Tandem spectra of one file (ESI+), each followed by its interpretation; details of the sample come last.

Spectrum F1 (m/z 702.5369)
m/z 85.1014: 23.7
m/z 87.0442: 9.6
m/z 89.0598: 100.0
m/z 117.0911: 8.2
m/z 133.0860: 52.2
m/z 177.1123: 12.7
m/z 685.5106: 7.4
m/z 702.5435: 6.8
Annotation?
Likely formula C35H72O12 ([M+NH4]+, ion C35H76NO12+). Likely class: Organooxygen compounds. tR 6.5 min.
Assigned peaks: 85.1014 C6H13+; 87.0442 C4H7O2+; 89.0598 C4H9O2+; 117.0911 C6H13O2+; 133.0860 C6H13O3+; 177.1123 C8H17O4+; 685.5106 C35H73O12+ (loss of NH3); 702.5435 C35H76NO12+ (precursor)
Chance of each structure for C35H72O12 [M+NH4]+: CCCCCCCCCCCCCOCCOCCOCCOCCOCCOCCOCCOCCOCCOCCOCCO: 30%; CC(C)CCCCCCCCCCOCCOCCOCCOCCOCCOCCOCCOCCOCCOCCOCCO: 8%; other: 62%

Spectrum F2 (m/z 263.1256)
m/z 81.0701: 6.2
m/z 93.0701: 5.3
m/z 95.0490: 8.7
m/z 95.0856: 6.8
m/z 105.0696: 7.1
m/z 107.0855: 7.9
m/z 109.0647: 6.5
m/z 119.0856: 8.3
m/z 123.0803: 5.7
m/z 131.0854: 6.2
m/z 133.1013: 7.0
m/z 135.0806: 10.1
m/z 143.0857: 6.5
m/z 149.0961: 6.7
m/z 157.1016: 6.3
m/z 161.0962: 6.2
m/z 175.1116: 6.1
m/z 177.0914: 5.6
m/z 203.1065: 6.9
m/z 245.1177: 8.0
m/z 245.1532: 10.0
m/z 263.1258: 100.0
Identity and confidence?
Composition C13H20NaO4+; not identified further. This ion alone may not settle the call. tR 3.3 min.
Assigned peaks: 81.0701 C6H9+; 93.0701 C7H9+; 95.0490 C6H7O+; 95.0856 C7H11+; 105.0696 C8H9+; 107.0855 C8H11+; 109.0647 C7H9O+; 119.0856 C9H11+; 123.0803 C8H11O+; 131.0854 C10H11+; 133.1013 C10H13+; 135.0806 C9H11O+; 143.0857 C11H11+; 149.0961 C10H13O+; 157.1016 C12H13+; 161.0962 C11H13O+; 175.1116 C12H15O+ (loss of CH5NaO3); 177.0914 C11H13O2+ (loss of C2H7NaO2); 203.1065 C13H15O2+ (loss of H5NaO2); 263.1258 C13H20NaO4+ (precursor)

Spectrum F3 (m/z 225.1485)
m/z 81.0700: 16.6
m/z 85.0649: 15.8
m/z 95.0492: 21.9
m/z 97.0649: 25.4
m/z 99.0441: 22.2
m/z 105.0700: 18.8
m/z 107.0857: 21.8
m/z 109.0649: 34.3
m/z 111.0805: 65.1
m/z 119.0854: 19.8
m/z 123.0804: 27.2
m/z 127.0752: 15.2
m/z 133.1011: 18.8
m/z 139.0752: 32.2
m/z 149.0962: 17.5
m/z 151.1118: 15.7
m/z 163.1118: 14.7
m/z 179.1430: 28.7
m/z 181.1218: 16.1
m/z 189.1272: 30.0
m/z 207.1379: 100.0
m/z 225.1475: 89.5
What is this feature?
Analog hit: 5-(6-Methyl-6-hydroxyheptyl)furan-2(5H)-one | CC(C)(O)CCCCCC1C=CC(=O)O1 | [M+H-H2O]+ | delta +30.0106 | +CH2O. That gives C13H21O3+. Treat the relationship as a lead only. tR 3.3 min.
Assigned peaks: 81.0700 C6H9+; 85.0649 C5H9O+; 95.0492 C6H7O+; 97.0649 C6H9O+; 99.0441 C5H7O2+; 105.0700 C8H9+; 107.0857 C8H11+; 109.0649 C7H9O+; 111.0805 C7H11O+; 119.0854 C9H11+; 123.0804 C8H11O+; 127.0752 C7H11O2+ (loss of C6H10O); 133.1011 C10H13+ (loss of C3H8O3); 139.0752 C8H11O2+ (loss of C5H10O); 149.0962 C10H13O+ (loss of C3H8O2); 151.1118 C10H15O+ (loss of C3H6O2); 163.1118 C11H15O+ (loss of C2H6O2); 179.1430 C12H19O+ (loss of CH2O2); 189.1272 C13H17O+ (loss of 2 H2O); 207.1379 C13H19O2+ (loss of H2O); 225.1475 C13H21O3+ (precursor)

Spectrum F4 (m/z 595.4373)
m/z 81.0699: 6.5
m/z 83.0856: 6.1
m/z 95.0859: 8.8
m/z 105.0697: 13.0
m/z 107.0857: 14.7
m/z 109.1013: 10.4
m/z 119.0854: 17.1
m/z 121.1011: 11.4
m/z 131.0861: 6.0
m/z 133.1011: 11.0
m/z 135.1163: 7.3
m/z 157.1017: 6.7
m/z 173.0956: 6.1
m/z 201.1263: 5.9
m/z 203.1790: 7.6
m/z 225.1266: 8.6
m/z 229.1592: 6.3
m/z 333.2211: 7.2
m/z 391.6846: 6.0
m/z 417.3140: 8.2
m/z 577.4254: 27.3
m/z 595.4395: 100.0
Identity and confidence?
Ion formula probably C38H59O5+. tR 6.7 min.
Assigned peaks: 81.0699 C6H9+; 83.0856 C6H11+; 95.0859 C7H11+; 105.0697 C8H9+; 107.0857 C8H11+; 109.1013 C8H13+; 119.0854 C9H11+; 121.1011 C9H13+; 131.0861 C10H11+; 133.1011 C10H13+; 135.1163 C10H15+; 157.1017 C12H13+; 173.0956 C12H13O+; 203.1790 C15H23+; 225.1266 C16H17O+; 229.1592 C16H21O+; 333.2211 C24H29O+; 417.3140 C30H41O+; 577.4254 C38H57O4+ (loss of H2O); 595.4395 C38H59O5+ (precursor)

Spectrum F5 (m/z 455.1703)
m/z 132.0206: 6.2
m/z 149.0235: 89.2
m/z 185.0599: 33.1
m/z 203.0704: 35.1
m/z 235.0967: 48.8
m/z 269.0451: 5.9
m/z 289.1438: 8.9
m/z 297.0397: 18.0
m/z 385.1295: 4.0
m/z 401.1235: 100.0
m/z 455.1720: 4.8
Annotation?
Likely formula C25H26O8 ([M+H]+, ion C25H27O8+). tR 5.2 min.
Assigned peaks: 149.0235 C8H5O3+; 185.0599 C12H9O2+; 203.0704 C12H11O3+; 235.0967 C13H15O4+; 269.0451 C15H9O5+; 289.1438 C17H21O4+; 297.0397 C16H9O6+; 385.1295 C21H21O7+ (loss of C4H6O); 401.1235 C21H21O8+ (loss of C4H6); 455.1720 C25H27O8+ (precursor)
Chance of each structure for C25H26O8 [M+H]+: O=C1OCCCCCOC(=O)c2ccc(cc2)C(=O)OCCCCOC(=O)c2ccc1cc2 (in silico): 16%; other: 84%

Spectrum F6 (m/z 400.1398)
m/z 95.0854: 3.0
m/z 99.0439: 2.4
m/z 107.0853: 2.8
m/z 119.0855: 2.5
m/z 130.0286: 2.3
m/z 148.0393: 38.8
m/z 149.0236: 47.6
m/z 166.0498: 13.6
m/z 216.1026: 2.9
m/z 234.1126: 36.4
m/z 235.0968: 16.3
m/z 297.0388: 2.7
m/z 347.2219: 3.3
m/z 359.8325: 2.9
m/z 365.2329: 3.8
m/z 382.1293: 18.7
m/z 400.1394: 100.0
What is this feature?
Likely formula C21H21NO7 ([M+H]+, ion C21H22NO7+). tR 4.4 min.
Assigned peaks: 95.0854 C7H11+; 99.0439 C5H7O2+; 107.0853 C8H11+; 119.0855 C9H11+; 148.0393 C8H6NO2+; 149.0236 C8H5O3+; 166.0498 C8H8NO3+; 216.1026 C13H14NO2+; 234.1126 C13H16NO3+; 235.0968 C13H15O4+; 297.0388 C16H9O6+; 382.1293 C21H20NO6+ (loss of H2O); 400.1394 C21H22NO7+ (precursor)

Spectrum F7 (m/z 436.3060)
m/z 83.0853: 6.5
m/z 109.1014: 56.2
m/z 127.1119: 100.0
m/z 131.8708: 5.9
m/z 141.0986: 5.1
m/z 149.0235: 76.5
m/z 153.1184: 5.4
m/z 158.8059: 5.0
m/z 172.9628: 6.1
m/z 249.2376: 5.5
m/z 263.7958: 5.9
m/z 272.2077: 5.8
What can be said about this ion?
Likely formula C25H38O5 ([M+NH4]+, ion C25H42NO5+). tR 7.1 min.
Assigned peaks: 83.0853 C6H11+; 109.1014 C8H13+; 127.1119 C8H15O+; 149.0235 C8H5O3+

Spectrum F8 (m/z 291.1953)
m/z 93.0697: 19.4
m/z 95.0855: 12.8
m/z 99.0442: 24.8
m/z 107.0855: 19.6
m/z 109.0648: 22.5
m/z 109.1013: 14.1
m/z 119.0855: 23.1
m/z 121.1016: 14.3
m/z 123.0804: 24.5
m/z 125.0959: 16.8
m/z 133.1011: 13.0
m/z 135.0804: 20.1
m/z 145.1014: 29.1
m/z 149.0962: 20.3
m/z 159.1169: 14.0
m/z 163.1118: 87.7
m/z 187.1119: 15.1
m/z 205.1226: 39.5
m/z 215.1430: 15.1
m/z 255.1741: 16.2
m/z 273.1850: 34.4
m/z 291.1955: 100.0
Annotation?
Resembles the [M+H]+ spectrum of Isopetasol (CC(C)=C1CC2(C)C(=CC1=O)CCC(O)C2C, m/z 235.1693); the precursor differs by +C3H4O. That gives C18H26O3 ([M+H]+). The link is tentative. tR 3.2 min.
Assigned peaks: 93.0697 C7H9+; 95.0855 C7H11+; 99.0442 C5H7O2+; 107.0855 C8H11+; 109.0648 C7H9O+; 109.1013 C8H13+; 119.0855 C9H11+; 121.1016 C9H13+; 123.0804 C8H11O+; 125.0959 C8H13O+; 133.1011 C10H13+; 135.0804 C9H11O+; 145.1014 C11H13+; 149.0962 C10H13O+; 159.1169 C12H15+; 163.1118 C11H15O+; 187.1119 C13H15O+; 205.1226 C13H17O2+ (loss of C5H10O); 215.1430 C15H19O+ (loss of C3H8O2); 255.1741 C18H23O+ (loss of 2 H2O); 273.1850 C18H25O2+ (loss of H2O); 291.1955 C18H27O3+ (precursor)

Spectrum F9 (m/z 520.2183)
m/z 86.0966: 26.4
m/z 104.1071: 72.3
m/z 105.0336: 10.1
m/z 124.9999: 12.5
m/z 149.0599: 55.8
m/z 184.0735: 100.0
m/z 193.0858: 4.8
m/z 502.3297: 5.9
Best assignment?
Level 4: C26H34NO10+. tR 5.6 min.
Assigned peaks: 105.0336 C7H5O+; 149.0599 C9H9O2+; 184.0735 C9H12O4+•; 193.0858 C11H13O3+

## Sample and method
Source given for the study: Homo sapiens
MS platform: Q Exactive
Extract: ethanol
Material: surface swab
Setting: house
Data set: Homechem LCMS data
